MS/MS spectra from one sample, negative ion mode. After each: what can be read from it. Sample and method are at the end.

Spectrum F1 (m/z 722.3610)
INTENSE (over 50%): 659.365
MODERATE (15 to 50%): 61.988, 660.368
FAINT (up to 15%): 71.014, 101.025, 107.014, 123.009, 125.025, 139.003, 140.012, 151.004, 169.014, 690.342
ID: Unassigned. Collision energy 27.5.

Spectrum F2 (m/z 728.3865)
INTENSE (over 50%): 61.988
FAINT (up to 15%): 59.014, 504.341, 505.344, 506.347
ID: No annotation. Collision energy 27.5.

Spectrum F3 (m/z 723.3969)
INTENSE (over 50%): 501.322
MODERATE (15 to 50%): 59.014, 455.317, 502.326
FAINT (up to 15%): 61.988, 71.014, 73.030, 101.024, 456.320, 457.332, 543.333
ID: Likely formula C36H56O11 ([M+CH3COO]-, ion C38H59O13-). Collision energy 27.5.
Assigned peaks: m/z 59.014 C2H3O2-; m/z 455.317 C29H43O4-; m/z 457.332 C29H45O4-; m/z 501.322 C30H45O6-

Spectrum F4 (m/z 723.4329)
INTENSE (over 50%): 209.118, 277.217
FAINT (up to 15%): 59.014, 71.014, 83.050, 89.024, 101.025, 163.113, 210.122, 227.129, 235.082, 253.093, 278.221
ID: Formula only (level 4): ion C39H63O12-; adduct uncertain. Collision energy 27.5.
Assigned peaks: m/z 209.118 C12H17O3-; m/z 227.129 C12H19O4-; m/z 235.082 C9H15O7-; m/z 253.093 C9H17O8-; m/z 277.217 C18H29O2-

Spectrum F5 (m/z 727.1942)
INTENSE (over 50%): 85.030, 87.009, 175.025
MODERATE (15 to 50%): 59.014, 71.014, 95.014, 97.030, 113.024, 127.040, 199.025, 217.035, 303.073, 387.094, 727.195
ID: Ion formula probably C28H39O22-. Collision energy 27.5.
Assigned peaks: m/z 59.014 C2H3O2-; m/z 71.014 C3H3O2-; m/z 85.030 C4H5O2-; m/z 87.009 C3H3O3-; m/z 95.014 C5H3O2-; m/z 97.030 C5H5O2-; m/z 113.024 C5H5O3-; m/z 127.040 C6H7O3-; m/z 175.025 C6H7O6-; m/z 199.025 C8H7O6-; m/z 217.035 C8H9O7-; m/z 303.073 C12H15O9-; m/z 387.094 C16H19O11-; m/z 727.195 C28H39O22- (precursor)

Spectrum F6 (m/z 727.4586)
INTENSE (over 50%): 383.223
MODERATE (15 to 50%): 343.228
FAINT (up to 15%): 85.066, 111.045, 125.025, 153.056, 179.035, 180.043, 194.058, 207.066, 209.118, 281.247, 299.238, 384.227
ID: Not annotated. Collision energy 27.5.

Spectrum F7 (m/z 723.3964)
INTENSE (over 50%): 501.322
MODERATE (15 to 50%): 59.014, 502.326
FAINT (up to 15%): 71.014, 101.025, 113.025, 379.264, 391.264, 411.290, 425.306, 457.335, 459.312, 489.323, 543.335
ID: Likely formula C36H56O11 ([M+CH3COO]-, ion C38H59O13-). Collision energy 27.5.
Assigned peaks: m/z 59.014 C2H3O2-; m/z 425.306 C28H41O3-; m/z 459.312 C28H43O5-; m/z 501.322 C30H45O6-

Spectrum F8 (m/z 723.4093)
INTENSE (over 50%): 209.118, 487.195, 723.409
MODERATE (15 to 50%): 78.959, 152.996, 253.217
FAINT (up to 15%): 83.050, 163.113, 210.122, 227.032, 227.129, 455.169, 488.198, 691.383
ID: Likely formula C35H65O13P ([M-H]-, ion C35H64O13P-). Class: Glycerophospholipids. Collision energy 27.5.
Assigned peaks: m/z 78.959 O3P-; m/z 83.050 C5H7O-; m/z 152.996 C3H6O5P-; m/z 163.113 C11H15O-; m/z 209.118 C12H17O3-; m/z 227.032 C6H12O7P-; m/z 227.129 C12H19O4-; m/z 253.217 C16H29O2-; m/z 455.169 C18H32O11P-; m/z 487.195 C19H36O12P-; m/z 691.383 C34H60O12P- (CH4O lost); m/z 723.409 C35H64O13P- (precursor)

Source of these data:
Organism listed for the study: Syzygium hancei
Mass spectrometer: Q Exactive
Data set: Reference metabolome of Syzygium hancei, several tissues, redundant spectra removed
